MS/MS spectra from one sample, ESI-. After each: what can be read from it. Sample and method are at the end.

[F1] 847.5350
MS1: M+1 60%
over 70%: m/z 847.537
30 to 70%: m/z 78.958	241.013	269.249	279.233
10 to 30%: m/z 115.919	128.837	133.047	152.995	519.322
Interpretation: [M-H]- of PI 35:2, C44H81O13P. RT = 345 s Energy setting: 40.
Fragment ions: 152.995 = C3H6O5P-; 269.249 = C17H33O2-; 279.233 = C18H31O2-; 847.537 = C44H80O13P- (precursor)

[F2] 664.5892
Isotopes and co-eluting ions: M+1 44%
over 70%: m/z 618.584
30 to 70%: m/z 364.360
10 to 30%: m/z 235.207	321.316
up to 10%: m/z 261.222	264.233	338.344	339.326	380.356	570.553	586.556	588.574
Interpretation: Composition C41H78NO5-; not identified further. Likely class: Fatty Acyls. RT = 808 s Energy setting: 40.
Fragment ions: 235.207 = C16H27O-; 261.222 = C18H29O-; 321.316 = C22H41O-; 339.326 = C22H43O2-; 618.584 = C40H76NO3- (loss of CH2O2)

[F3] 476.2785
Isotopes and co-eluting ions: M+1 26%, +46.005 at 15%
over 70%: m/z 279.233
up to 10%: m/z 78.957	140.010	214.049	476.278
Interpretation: C23H43NO7P-; most likely C23H44NO7P as [M-H]-. No structure assigned. Likely class: Glycerophospholipids. RT = 61 s Energy setting: 40.
Fragment ions: 279.233 = C18H31O2- (loss of C5H12NO5P); 476.278 = C23H43NO7P- (precursor)

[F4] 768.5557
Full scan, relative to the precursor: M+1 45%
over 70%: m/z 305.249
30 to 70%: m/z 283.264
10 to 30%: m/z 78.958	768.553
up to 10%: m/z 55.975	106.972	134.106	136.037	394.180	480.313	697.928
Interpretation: C43H79NO8P-; most likely C43H80NO8P as [M-H]-. No structure assigned. Likely class: Glycerophospholipids. RT = 620 s Energy setting: 40.
Fragment ions: 283.264 = C18H35O2-; 305.249 = C20H33O2-; 768.553 = C43H79NO8P- (precursor)

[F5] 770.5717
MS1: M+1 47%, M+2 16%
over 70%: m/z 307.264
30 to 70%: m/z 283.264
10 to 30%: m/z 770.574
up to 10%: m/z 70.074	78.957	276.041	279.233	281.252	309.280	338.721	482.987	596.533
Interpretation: C43H81NO8P-; most likely C43H82NO8P as [M-H]-. No structure assigned. Likely class: Glycerophospholipids. RT = 724 s Energy setting: 40.
Fragment ions: 279.233 = C18H31O2-; 283.264 = C18H35O2-; 307.264 = C20H35O2-; 309.280 = C20H37O2-; 770.574 = C43H81NO8P- (precursor)

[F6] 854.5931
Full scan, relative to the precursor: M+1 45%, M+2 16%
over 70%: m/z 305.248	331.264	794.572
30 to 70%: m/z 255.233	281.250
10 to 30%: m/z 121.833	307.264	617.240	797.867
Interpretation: Fragments are those of a phosphatidylcholine. Mass fits PC 38:4, C46H84NO8P, as [M+HCOO]-. RT = 454 s Energy setting: 40.
Fragment ions: 255.233 = C16H31O2-; 305.248 = C20H33O2-; 307.264 = C20H35O2-; 331.264 = C22H35O2-; 794.572 = C45H81NO8P- (loss of C2H4O2)

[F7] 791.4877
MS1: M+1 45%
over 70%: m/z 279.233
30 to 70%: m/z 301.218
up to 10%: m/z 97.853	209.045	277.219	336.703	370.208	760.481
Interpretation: C44H72O10P-; most likely C44H73O10P as [M-H]-. No structure assigned. Likely class: Glycerophospholipids. RT = 201 s Energy setting: 40.
Fragment ions: 209.045 = C10H9O5-; 279.233 = C18H31O2-; 301.218 = C20H29O2-

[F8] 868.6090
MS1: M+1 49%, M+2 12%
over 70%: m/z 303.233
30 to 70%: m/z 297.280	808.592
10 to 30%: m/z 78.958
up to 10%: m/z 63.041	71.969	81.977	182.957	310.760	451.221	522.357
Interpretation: C48H87NO10P-; most likely C47H86NO8P as [M+HCOO]-. No structure assigned. Likely class: Glycerophospholipids. RT = 597 s Energy setting: 40.
Fragment ions: 297.280 = C19H37O2-; 303.233 = C20H31O2-; 522.357 = C26H53NO7P-

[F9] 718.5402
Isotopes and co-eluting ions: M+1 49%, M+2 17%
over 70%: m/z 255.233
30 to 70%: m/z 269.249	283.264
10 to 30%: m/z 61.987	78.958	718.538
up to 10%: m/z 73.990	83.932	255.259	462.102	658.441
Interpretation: Composition C39H77NO8P-; not identified further. Likely class: Glycerophospholipids. RT = 692 s Energy setting: 40.
Fragment ions: 255.233 = C16H31O2-; 269.249 = C17H33O2-; 283.264 = C18H35O2-; 718.538 = C39H77NO8P- (precursor)

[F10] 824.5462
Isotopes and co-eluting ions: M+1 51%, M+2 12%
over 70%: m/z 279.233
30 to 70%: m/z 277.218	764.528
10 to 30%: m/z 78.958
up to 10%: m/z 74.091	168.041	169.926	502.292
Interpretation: C45H79NO10P-; most likely C44H78NO8P as [M+HCOO]-. No structure assigned. Likely class: Glycerophospholipids. RT = 287 s Energy setting: 40.
Fragment ions: 279.233 = C18H31O2-

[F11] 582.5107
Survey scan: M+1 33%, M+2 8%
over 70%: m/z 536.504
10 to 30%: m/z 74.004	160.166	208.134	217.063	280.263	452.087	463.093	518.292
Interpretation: Composition C35H68NO5-; not identified further. Likely class: Sphingolipids. RT = 493 s Energy setting: 40.
Fragment ions: 208.134 = C12H18NO2-; 280.263 = C18H34NO-; 536.504 = C34H66NO3- (loss of CH2O2)

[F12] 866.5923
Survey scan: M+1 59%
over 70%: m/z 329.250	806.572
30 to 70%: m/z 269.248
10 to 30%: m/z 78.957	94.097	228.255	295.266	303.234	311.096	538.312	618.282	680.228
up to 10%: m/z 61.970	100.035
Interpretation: phosphatidylcholine; PC 19:1_20:4; C47H84NO8P; [M+HCOO]-. RT = 445 s Energy setting: 40.
Fragment ions: 269.248 = C17H33O2-; 303.234 = C20H31O2-; 806.572 = C46H81NO8P- (loss of C2H4O2)

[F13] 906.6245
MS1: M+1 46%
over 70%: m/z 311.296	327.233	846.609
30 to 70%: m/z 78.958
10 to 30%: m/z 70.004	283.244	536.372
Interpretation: C51H89NO10P-; most likely C50H88NO8P as [M+HCOO]-. No structure assigned. Likely class: Glycerophospholipids. RT = 620 s Energy setting: 40.
Fragment ions: 283.244 = C21H31-; 311.296 = C20H39O2-; 327.233 = C22H31O2-; 536.372 = C27H55NO7P-

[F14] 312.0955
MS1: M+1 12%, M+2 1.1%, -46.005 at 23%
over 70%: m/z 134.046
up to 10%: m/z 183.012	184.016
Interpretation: Composition C11H14N5O6-; not identified further. Likely class: Purine nucleosides. RT = 34 s Energy setting: 40.
Fragment ions: 134.046 = C4H8NO4- (loss of C7H6N4O2)

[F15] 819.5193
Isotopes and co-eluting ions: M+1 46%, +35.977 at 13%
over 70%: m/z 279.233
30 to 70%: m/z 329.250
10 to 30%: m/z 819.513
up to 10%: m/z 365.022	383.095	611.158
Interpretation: Best ion formula, uncertain: C46H76O10P-. RT = 234 s Energy setting: 40.
Fragment ions: 279.233 = C18H31O2-; 819.513 = C46H76O10P- (precursor)

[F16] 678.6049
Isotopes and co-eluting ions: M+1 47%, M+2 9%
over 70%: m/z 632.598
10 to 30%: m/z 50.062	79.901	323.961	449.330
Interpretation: Composition C42H80NO5-; not identified further. RT = 821 s Energy setting: 40.
Fragment ions: 632.598 = C41H78NO3- (loss of CH2O2)

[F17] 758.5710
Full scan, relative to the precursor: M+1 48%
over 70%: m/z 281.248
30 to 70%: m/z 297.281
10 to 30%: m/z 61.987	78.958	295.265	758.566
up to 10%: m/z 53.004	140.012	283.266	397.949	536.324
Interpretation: [M-H]- of PE 18:1_19:0, C42H82NO8P (rule-based lipid annotation). RT = 788 s Energy setting: 40.
Fragment ions: 53.004 = C3HO-; 140.012 = C2H7NO4P-; 281.248 = C18H33O2-; 295.265 = C19H35O2-; 297.281 = C19H37O2-; 758.566 = C42H81NO8P- (precursor)

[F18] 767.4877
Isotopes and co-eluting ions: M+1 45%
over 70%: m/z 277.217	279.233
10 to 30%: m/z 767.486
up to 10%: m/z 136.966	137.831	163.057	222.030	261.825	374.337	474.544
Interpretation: C42H72O10P-; most likely C42H73O10P as [M-H]-. No structure assigned. Likely class: Glycerophospholipids. RT = 206 s Energy setting: 40.
Fragment ions: 277.217 = C18H29O2-; 279.233 = C18H31O2-; 767.486 = C42H72O10P- (precursor)

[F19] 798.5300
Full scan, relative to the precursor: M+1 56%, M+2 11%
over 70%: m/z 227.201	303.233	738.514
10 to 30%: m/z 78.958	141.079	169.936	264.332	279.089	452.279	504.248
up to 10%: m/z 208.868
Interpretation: C43H77NO10P-; most likely C42H76NO8P as [M+HCOO]-. No structure assigned. Likely class: Glycerophospholipids. RT = 291 s Energy setting: 40.
Fragment ions: 227.201 = C14H27O2-; 279.089 = C17H13NO3-•; 303.233 = C20H31O2-; 452.279 = C21H43NO7P-; 504.248 = C24H41O9P-•

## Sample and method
Species: Mus musculus
MS platform: Thermo Q Exactive Plus Orbitrap
Treatment: transverse aortic constriction
Time: 8 weeks post-surgery
Genotype: cardiomyocyte-specific Fgf21 knockout (aMHC-Cre)
Method: negative ion mode, reversed phase C18
Material: heart
This injection: surgery: TAC
Data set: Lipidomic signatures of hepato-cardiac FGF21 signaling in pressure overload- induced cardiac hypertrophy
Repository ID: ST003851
